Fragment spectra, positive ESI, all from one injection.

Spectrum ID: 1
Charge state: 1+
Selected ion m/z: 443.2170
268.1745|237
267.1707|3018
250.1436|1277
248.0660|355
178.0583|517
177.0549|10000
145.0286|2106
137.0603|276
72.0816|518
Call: Level 3: related to the [M+H]+ ion of Diferuloyl putrescine, COc1cc(C=CC(=O)NCCCCNC(=O)C=Cc2ccc(O)c(OC)c2)ccc1O, with +H2 (+2.0157 Da). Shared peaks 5, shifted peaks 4. Likely C24H30N2O6, observed as [M+H]+. Most simply two more hydrogens (a reduced form), position undetermined. The link is tentative. Retention time: 3.6 min.
Peak formulas, by exact mass: m/z 145.0286 C9H5O2+; m/z 177.0549 C10H9O3+; m/z 250.1436 C14H20NO3+; m/z 267.1707 C14H23N2O3+

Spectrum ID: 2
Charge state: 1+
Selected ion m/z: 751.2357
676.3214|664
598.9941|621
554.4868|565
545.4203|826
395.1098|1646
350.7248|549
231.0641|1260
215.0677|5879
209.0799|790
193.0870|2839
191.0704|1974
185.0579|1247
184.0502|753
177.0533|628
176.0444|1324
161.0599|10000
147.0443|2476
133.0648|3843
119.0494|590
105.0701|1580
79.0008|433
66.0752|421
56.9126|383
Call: Likely formula C40H40O13 ([M+Na]+, ion C40H40NaO13+). Confidence 0.91. Retention time: 5.5 min.
Peak formulas, by exact mass: m/z 105.0701 C8H9+; m/z 119.0494 C8H7O+; m/z 133.0648 C9H9O+; m/z 147.0443 C9H7O2+; m/z 161.0599 C10H9O2+; m/z 176.0444 C8H9NaO3+•; m/z 177.0533 C8H10NaO3+; m/z 185.0579 C10H10NaO2+; m/z 191.0704 C11H11O3+; m/z 193.0870 C11H13O3+; m/z 209.0799 C9H14NaO4+; m/z 215.0677 C11H12NaO3+; m/z 231.0641 C11H12NaO4+; m/z 395.1098 C20H20NaO7+

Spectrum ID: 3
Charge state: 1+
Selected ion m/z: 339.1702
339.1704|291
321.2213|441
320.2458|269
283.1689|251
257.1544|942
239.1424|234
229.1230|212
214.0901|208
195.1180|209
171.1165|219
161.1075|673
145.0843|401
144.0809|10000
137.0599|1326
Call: Likely formula C20H22N2O3 ([M+H]+, ion C20H23N2O3+). Confidence 0.95. Retention time: 4.3 min.
Peak formulas, by exact mass: m/z 137.0599 C8H9O2+; m/z 144.0809 C10H10N+; m/z 161.1075 C10H13N2+; m/z 257.1544 C17H21O2+; m/z 339.1704 C20H23N2O3+ precursor
Structure candidates for C20H22N2O3 [M+H]+, most likely first: COc1cc(CCC(=O)NCCc2c[nH]c3ccccc23)ccc1O (in silico) 0.22; something else 0.78

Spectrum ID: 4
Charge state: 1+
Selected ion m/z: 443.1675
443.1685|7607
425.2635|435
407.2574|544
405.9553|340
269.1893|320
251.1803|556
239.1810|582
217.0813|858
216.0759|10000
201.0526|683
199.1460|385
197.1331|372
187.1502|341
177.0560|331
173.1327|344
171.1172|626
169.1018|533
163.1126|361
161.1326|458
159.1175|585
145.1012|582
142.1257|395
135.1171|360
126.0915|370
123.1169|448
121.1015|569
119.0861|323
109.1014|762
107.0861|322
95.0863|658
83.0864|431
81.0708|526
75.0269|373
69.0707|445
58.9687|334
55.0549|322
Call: Likely formula C22H28O8 ([M+Na]+, ion C22H28NaO8+). Confidence 0.98. Retention time: 4.6 min.
Peak formulas, by exact mass: m/z 69.0707 C5H9+; m/z 81.0708 C6H9+; m/z 83.0864 C6H11+; m/z 95.0863 C7H11+; m/z 109.1014 C8H13+; m/z 121.1015 C9H13+; m/z 123.1169 C9H15+; m/z 145.1012 C11H13+; m/z 159.1175 C12H15+; m/z 161.1326 C12H17+; m/z 169.1018 C13H13+; m/z 171.1172 C13H15+; m/z 201.0526 C10H10NaO3+; m/z 216.0759 C11H13NaO3+•; m/z 239.1810 C18H23+; m/z 251.1803 C19H23+; m/z 443.1685 C22H28NaO8+ precursor
Structure candidates for C22H28O8 [M+Na]+, most likely first: CC=Cc1cc(OC)c(OC(CO)C(O)c2cc(OC)c(O)c(OC)c2)c(OC)c1 (in silico) 0.10; C=CCc1cc(OC)c(OC(CO)C(O)c2cc(O)c(OC)c(OC)c2)c(OC)c1 (in silico) 0.04; something else 0.86

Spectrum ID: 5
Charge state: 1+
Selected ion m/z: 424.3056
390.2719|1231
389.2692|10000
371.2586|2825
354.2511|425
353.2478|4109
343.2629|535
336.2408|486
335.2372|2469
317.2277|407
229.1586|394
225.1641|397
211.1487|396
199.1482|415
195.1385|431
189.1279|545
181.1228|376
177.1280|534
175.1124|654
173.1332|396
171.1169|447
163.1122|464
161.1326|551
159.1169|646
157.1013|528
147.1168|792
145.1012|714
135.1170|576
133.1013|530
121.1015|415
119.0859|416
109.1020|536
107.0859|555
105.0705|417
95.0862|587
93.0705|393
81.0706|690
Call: Ion formula C24H42NO5+; adduct and structure open. Likely class: Steroids and steroid derivatives. Confidence 0.98. Retention time: 4.9 min.
Peak formulas, by exact mass: m/z 81.0706 C6H9+; m/z 95.0862 C7H11+; m/z 105.0705 C8H9+; m/z 107.0859 C8H11+; m/z 109.1020 C8H13+; m/z 119.0859 C9H11+; m/z 121.1015 C9H13+; m/z 133.1013 C10H13+; m/z 135.1170 C10H15+; m/z 145.1012 C11H13+; m/z 147.1168 C11H15+; m/z 157.1013 C12H13+; m/z 159.1169 C12H15+; m/z 161.1326 C12H17+; m/z 163.1122 C11H15O+; m/z 171.1169 C13H15+; m/z 175.1124 C12H15O+; m/z 177.1280 C12H17O+; m/z 189.1279 C13H17O+; m/z 195.1385 C12H19O2+; m/z 199.1482 C15H19+; m/z 335.2372 C24H31O+; m/z 343.2629 C23H35O2+; m/z 353.2478 C24H33O2+; m/z 371.2586 C24H35O3+; m/z 389.2692 C24H37O4+

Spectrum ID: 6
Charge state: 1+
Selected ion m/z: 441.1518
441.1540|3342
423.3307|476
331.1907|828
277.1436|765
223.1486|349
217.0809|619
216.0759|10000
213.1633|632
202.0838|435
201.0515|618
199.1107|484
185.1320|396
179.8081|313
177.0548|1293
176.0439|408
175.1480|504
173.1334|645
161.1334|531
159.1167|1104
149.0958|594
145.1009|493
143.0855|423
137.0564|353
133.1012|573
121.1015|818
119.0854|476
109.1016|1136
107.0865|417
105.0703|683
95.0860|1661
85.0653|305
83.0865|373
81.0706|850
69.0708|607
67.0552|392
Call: Likely formula C22H26O8 ([M+Na]+, ion C22H26NaO8+). Confidence 0.99. Retention time: 4.8 min.
Peak formulas, by exact mass: m/z 69.0708 C5H9+; m/z 81.0706 C6H9+; m/z 95.0860 C7H11+; m/z 105.0703 C8H9+; m/z 107.0865 C8H11+; m/z 109.1016 C8H13+; m/z 119.0854 C9H11+; m/z 121.1015 C9H13+; m/z 133.1012 C10H13+; m/z 143.0855 C11H11+; m/z 145.1009 C11H13+; m/z 149.0958 C10H13O+; m/z 159.1167 C12H15+; m/z 161.1334 C12H17+; m/z 173.1334 C13H17+; m/z 175.1480 C13H19+; m/z 177.0548 C10H9O3+; m/z 199.1107 C12H16NaO+; m/z 216.0759 C11H13NaO3+•; m/z 277.1436 C16H21O4+; m/z 441.1540 C22H26NaO8+ precursor

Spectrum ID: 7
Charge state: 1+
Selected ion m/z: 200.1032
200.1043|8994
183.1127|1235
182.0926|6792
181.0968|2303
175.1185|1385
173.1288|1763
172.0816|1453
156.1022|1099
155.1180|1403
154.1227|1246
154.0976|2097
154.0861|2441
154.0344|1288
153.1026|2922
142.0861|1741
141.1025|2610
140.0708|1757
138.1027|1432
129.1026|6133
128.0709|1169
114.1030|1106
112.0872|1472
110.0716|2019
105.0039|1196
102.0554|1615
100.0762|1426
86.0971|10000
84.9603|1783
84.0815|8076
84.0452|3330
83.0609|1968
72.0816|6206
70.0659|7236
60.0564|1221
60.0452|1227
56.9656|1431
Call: Ion formula C8H14N3O3+; adduct and structure open. Confidence 0.99. Retention time: 0.4 min.
Peak formulas, by exact mass: m/z 60.0452 C2H6NO+; m/z 70.0659 C4H8N+; m/z 72.0816 C4H10N+; m/z 83.0609 C4H7N2+; m/z 84.0452 C4H6NO+; m/z 84.0815 C5H10N+; m/z 86.0971 C5H12N+; m/z 100.0762 C5H10NO+; m/z 102.0554 C4H8NO2+; m/z 110.0716 C5H8N3+; m/z 112.0872 C5H10N3+; m/z 114.1030 C5H12N3+; m/z 128.0709 C6H10NO2+; m/z 129.1026 C6H13N2O+; m/z 138.1027 C7H12N3+; m/z 140.0708 C7H10NO2+; m/z 141.1025 C7H13N2O+; m/z 142.0861 C7H12NO2+; m/z 154.0976 C7H12N3O+; m/z 182.0926 C8H12N3O2+; m/z 200.1043 C8H14N3O3+ precursor

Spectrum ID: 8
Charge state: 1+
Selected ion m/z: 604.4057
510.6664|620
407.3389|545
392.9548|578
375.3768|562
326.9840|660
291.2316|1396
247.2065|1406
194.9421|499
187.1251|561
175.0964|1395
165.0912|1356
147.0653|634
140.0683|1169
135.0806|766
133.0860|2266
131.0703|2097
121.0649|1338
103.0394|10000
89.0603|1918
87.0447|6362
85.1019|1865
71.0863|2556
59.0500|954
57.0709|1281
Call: Likely formula C31H54O10 ([M+NH4]+, ion C31H58NO10+). Likely class: Phenol ethers. Confidence 0.97. Retention time: 6.8 min.
Peak formulas, by exact mass: m/z 57.0709 C4H9+; m/z 59.0500 C3H7O+; m/z 71.0863 C5H11+; m/z 85.1019 C6H13+; m/z 87.0447 C4H7O2+; m/z 89.0603 C4H9O2+; m/z 103.0394 C4H7O3+; m/z 121.0649 C8H9O+; m/z 131.0703 C6H11O3+; m/z 133.0860 C6H13O3+; m/z 135.0806 C9H11O+; m/z 147.0653 C6H11O4+; m/z 165.0912 C10H13O2+; m/z 175.0964 C8H15O4+; m/z 247.2065 C17H27O+; m/z 291.2316 C19H31O2+; m/z 407.3389 C22H47O6+
Structure candidates for C31H54O10 [M+NH4]+, most likely first: CCCCCCCCCc1ccc(OCCOCCOCCOCCOCCOCCOCCOCC(=O)O)cc1 0.50; CCC(C)CCC(CC)c1ccc(OCCOCCOCCOCCOCCOCCOCCOCC(=O)O)cc1 0.07; something else 0.43

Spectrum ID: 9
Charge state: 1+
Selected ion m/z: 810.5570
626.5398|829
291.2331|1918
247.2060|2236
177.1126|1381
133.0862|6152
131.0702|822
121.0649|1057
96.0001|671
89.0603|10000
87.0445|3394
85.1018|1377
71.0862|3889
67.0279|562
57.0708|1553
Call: Likely formula C41H76O14 ([M+NH4]+, ion C41H80NO14+). Confidence 0.94. Retention time: 6.8 min.
Peak formulas, by exact mass: m/z 57.0708 C4H9+; m/z 71.0862 C5H11+; m/z 85.1018 C6H13+; m/z 87.0445 C4H7O2+; m/z 89.0603 C4H9O2+; m/z 121.0649 C8H9O+; m/z 131.0702 C6H11O3+; m/z 133.0862 C6H13O3+; m/z 177.1126 C8H17O4+; m/z 247.2060 C17H27O+; m/z 291.2331 C19H31O2+
Structure candidates for C41H76O14 [M+NH4]+, most likely first: CCCCCCCCCc1ccc(OCCOCCOCCOCCOCCOCCOCCOCCOCCOCCOCCOCCOCCO)cc1 0.46; CCCCCCC(C)(C)c1ccc(OCCOCCOCCOCCOCCOCCOCCOCCOCCOCCOCCOCCOCCO)cc1 0.07; CCC(C)CCC(CC)c1ccc(OCCOCCOCCOCCOCCOCCOCCOCCOCCOCCOCCOCCOCCO)cc1 0.05; CCCCCC(C)(CC)c1ccc(OCCOCCOCCOCCOCCOCCOCCOCCOCCOCCOCCOCCOCCO)cc1 0.04; something else 0.38

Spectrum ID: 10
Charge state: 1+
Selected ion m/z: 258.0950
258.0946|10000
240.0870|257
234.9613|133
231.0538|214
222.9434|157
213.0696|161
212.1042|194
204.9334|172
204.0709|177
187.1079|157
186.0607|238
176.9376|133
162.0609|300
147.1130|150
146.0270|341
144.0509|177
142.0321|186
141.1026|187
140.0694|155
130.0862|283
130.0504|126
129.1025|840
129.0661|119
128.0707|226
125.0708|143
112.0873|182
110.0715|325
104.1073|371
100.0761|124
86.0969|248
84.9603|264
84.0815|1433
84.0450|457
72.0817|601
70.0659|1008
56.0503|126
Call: Ion formula C9H17NNaO6+; adduct and structure open. Another ion of the same compound would help confirm this. Confidence 0.94. Retention time: 0.4 min.
Peak formulas, by exact mass: m/z 56.0503 C3H6N+; m/z 70.0659 C4H8N+; m/z 72.0817 C4H10N+; m/z 84.0450 C4H6NO+; m/z 84.0815 C5H10N+; m/z 86.0969 C5H12N+; m/z 100.0761 C5H10NO+; m/z 104.1073 C5H14NO+; m/z 128.0707 C6H10NO2+; m/z 130.0504 C5H8NO3+; m/z 130.0862 C6H12NO2+; m/z 140.0694 C5H11NNaO2+; m/z 258.0946 C9H17NNaO6+ precursor

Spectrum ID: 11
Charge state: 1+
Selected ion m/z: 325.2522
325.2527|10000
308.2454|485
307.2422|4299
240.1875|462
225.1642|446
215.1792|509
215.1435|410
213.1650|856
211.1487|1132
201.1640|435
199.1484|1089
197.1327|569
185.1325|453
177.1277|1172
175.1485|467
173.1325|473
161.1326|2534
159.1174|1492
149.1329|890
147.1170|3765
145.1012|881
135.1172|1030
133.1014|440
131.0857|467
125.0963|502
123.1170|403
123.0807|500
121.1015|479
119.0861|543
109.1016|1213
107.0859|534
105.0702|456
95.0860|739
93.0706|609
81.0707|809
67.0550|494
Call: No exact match. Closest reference: pregnenolone, CC(=O)C1CCC2C3CC=C4CC(O)CCC4(C)C3CCC12C ([M+H-H2O]+ 299.2369), shifted by +26.0157 (+C2H2). 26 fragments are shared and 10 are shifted. Ion formula C23H33O+. Reads as C2H2 more (two carbons and a double bond). The link is tentative. Retention time: 4.5 min.
Peak formulas, by exact mass: m/z 81.0707 C6H9+; m/z 93.0706 C7H9+; m/z 95.0860 C7H11+; m/z 105.0702 C8H9+; m/z 107.0859 C8H11+; m/z 109.1016 C8H13+; m/z 119.0861 C9H11+; m/z 121.1015 C9H13+; m/z 123.1170 C9H15+; m/z 131.0857 C10H11+; m/z 133.1014 C10H13+; m/z 135.1172 C10H15+; m/z 145.1012 C11H13+; m/z 147.1170 C11H15+; m/z 149.1329 C11H17+; m/z 159.1174 C12H15+; m/z 161.1326 C12H17+; m/z 173.1325 C13H17+; m/z 175.1485 C13H19+; m/z 177.1277 C12H17O+; m/z 185.1325 C14H17+; m/z 197.1327 C15H17+; m/z 199.1484 C15H19+; m/z 201.1640 C15H21+; m/z 211.1487 C16H19+; m/z 213.1650 C16H21+; m/z 215.1435 C15H19O+; m/z 215.1792 C16H23+; m/z 225.1642 C17H21+; m/z 307.2422 C23H31+; m/z 325.2527 C23H33O+ precursor

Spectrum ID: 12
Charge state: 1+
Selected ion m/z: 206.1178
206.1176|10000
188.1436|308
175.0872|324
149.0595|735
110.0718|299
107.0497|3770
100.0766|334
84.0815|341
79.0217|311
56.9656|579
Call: Ion formula C12H16NO2+; adduct and structure open. Confidence 0.99. Retention time: 0.6 min.
Peak formulas, by exact mass: m/z 84.0815 C5H10N+; m/z 100.0766 C5H10NO+; m/z 107.0497 C7H7O+; m/z 149.0595 C9H9O2+; m/z 206.1176 C12H16NO2+ precursor

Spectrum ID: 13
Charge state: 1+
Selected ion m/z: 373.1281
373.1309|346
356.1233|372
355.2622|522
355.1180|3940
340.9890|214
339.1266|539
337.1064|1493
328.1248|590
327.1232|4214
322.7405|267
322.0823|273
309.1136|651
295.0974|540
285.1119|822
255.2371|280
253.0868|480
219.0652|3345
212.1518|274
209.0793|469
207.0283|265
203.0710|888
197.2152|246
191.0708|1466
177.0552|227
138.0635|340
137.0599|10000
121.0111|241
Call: Likely formula C20H20O7 ([M+H]+, ion C20H21O7+). Confidence 0.86. Retention time: 3.5 min.
Peak formulas, by exact mass: m/z 137.0599 C8H9O2+; m/z 191.0708 C11H11O3+; m/z 203.0710 C12H11O3+; m/z 219.0652 C12H11O4+; m/z 253.0868 C16H13O3+; m/z 285.1119 C17H17O4+; m/z 295.0974 C18H15O4+; m/z 309.1136 C19H17O4+; m/z 327.1232 C19H19O5+; m/z 355.1180 C20H19O6+; m/z 373.1309 C20H21O7+ precursor

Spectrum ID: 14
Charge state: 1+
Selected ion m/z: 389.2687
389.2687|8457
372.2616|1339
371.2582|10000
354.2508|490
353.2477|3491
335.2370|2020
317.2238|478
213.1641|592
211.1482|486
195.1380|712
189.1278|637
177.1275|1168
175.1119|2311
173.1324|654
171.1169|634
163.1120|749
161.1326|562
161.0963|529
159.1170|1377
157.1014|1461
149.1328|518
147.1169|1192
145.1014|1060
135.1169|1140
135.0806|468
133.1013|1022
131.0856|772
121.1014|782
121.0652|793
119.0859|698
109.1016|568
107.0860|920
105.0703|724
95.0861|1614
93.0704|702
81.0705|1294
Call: C24H36O4, [M+H]+: C(CC(C)C1CCC2C3CC(=O)C4CC(=O)CCC4(C)C3CCC12C)C(=O)O or an isomer (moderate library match). Ambiguous: CC(CCC(=O)O)C1CCC2C3C(=O)CC4CC(=O)CCC4(C)C3CCC12C fits too. Retention time: 4.9 min.
Peak formulas, by exact mass: m/z 95.0861 C7H11+; m/z 105.0703 C8H9+; m/z 107.0860 C8H11+; m/z 119.0859 C9H11+; m/z 121.1014 C9H13+; m/z 131.0856 C10H11+; m/z 133.1013 C10H13+; m/z 135.1169 C10H15+; m/z 145.1014 C11H13+; m/z 147.1169 C11H15+; m/z 149.1328 C11H17+; m/z 157.1014 C12H13+; m/z 159.1170 C12H15+; m/z 161.0963 C11H13O+; m/z 161.1326 C12H17+; m/z 163.1120 C11H15O+; m/z 171.1169 C13H15+; m/z 173.1324 C13H17+; m/z 175.1119 C12H15O+; m/z 177.1275 C12H17O+; m/z 189.1278 C13H17O+; m/z 195.1380 C12H19O2+; m/z 211.1482 C16H19+; m/z 213.1641 C16H21+; m/z 335.2370 C24H31O+; m/z 353.2477 C24H33O2+; m/z 371.2582 C24H35O3+; m/z 389.2687 C24H37O4+ precursor

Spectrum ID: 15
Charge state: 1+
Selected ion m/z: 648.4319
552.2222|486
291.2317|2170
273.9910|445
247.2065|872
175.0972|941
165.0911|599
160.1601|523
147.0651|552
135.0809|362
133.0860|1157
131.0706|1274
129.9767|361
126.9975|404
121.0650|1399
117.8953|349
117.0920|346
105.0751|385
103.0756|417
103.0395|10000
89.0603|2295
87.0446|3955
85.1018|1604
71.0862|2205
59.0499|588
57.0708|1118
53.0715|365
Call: Likely formula C33H58O11 ([M+NH4]+, ion C33H62NO11+). Likely class: Phenol ethers. Confidence 0.97. Retention time: 6.8 min.
Peak formulas, by exact mass: m/z 57.0708 C4H9+; m/z 59.0499 C3H7O+; m/z 71.0862 C5H11+; m/z 85.1018 C6H13+; m/z 87.0446 C4H7O2+; m/z 89.0603 C4H9O2+; m/z 103.0395 C4H7O3+; m/z 103.0756 C5H11O2+; m/z 121.0650 C8H9O+; m/z 131.0706 C6H11O3+; m/z 133.0860 C6H13O3+; m/z 147.0651 C6H11O4+; m/z 165.0911 C10H13O2+; m/z 175.0972 C8H15O4+; m/z 247.2065 C17H27O+; m/z 291.2317 C19H31O2+
Structure candidates for C33H58O11 [M+NH4]+, most likely first: CCCCCCCCCc1ccc(OCCOCCOCCOCCOCCOCCOCCOCCOCC(=O)O)cc1 (in silico) 0.11; CCC(C)CCC(CC)c1ccc(OCCOCCOCCOCCOCCOCCOCCOCCOCC(=O)O)cc1 0.05; something else 0.84

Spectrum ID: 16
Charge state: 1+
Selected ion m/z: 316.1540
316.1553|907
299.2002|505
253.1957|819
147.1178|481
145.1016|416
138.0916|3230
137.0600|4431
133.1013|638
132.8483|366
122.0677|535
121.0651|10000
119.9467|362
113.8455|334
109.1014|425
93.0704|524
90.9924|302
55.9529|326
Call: Likely formula C18H21NO4 ([M+H]+, ion C18H22NO4+). Likely class: Phenols. Confidence 0.97. Retention time: 3.4 min.
Peak formulas, by exact mass: m/z 93.0704 C7H9+; m/z 109.1014 C8H13+; m/z 121.0651 C8H9O+; m/z 133.1013 C10H13+; m/z 137.0600 C8H9O2+; m/z 138.0916 C8H12NO+; m/z 145.1016 C11H13+; m/z 147.1178 C11H15+; m/z 316.1553 C18H22NO4+ precursor
Structure candidates for C18H21NO4 [M+H]+, most likely first: n-dihydroferuloyltyramine, COc1cc(CCC(=O)NCCc2ccc(O)cc2)ccc1O 0.46; something else 0.54

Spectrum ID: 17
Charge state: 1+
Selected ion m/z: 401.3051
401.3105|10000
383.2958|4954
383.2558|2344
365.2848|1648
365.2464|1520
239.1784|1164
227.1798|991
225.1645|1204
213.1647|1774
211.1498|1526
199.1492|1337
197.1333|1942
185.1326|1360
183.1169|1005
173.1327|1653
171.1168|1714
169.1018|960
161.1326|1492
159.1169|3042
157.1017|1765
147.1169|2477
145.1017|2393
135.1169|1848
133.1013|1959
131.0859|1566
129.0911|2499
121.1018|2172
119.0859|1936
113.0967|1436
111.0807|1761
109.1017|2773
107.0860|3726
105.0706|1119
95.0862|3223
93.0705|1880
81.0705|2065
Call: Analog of Dehydroeburicoic acid (C=C(CCC(C(=O)O)C1CCC2(C)C3=CCC4C(C)(CCC(O)C4(C)C)C3=CCC12C)C(C)C); mass difference -68.0626, -C5H8. (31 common, 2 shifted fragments) Ion C26H41O3+, neutral C26H40O3. The scaffold is a hypothesis. Retention time: 4.3 min.
Peak formulas, by exact mass: m/z 81.0705 C6H9+; m/z 93.0705 C7H9+; m/z 95.0862 C7H11+; m/z 105.0706 C8H9+; m/z 107.0860 C8H11+; m/z 109.1017 C8H13+; m/z 119.0859 C9H11+; m/z 121.1018 C9H13+; m/z 131.0859 C10H11+; m/z 133.1013 C10H13+; m/z 135.1169 C10H15+; m/z 145.1017 C11H13+; m/z 147.1169 C11H15+; m/z 157.1017 C12H13+; m/z 159.1169 C12H15+; m/z 161.1326 C12H17+; m/z 169.1018 C13H13+; m/z 171.1168 C13H15+; m/z 173.1327 C13H17+; m/z 183.1169 C14H15+; m/z 185.1326 C14H17+; m/z 197.1333 C15H17+; m/z 199.1492 C15H19+; m/z 213.1647 C16H21+; m/z 225.1645 C17H21+; m/z 227.1798 C17H23+; m/z 401.3105 C26H41O3+ precursor

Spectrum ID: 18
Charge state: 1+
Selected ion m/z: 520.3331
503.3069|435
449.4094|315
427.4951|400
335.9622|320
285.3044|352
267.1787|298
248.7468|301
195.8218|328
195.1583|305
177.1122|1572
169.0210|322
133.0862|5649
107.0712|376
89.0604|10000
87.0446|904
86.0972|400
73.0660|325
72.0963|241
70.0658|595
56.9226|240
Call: Ion formula C22H50NO12+; adduct and structure open. Confidence 0.98. Retention time: 2.9 min.
Peak formulas, by exact mass: m/z 87.0446 C4H7O2+; m/z 89.0604 C4H9O2+; m/z 133.0862 C6H13O3+; m/z 177.1122 C8H17O4+; m/z 503.3069 C22H47O12+

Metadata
Organism: Rattus norvegicus
MS platform: Q Exactive
Treatment: control diet
Sleep: ad libitum
Latitude and longitude as deposited: 42.06 N, 87.67 W
Material: feces
Method: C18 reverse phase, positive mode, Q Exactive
Extract: methanol-water methanol-water (1:1)
Time: time point 3
Strain: Sprague Dawley
Project: ONR Primary - Stool and Plasma
Tags: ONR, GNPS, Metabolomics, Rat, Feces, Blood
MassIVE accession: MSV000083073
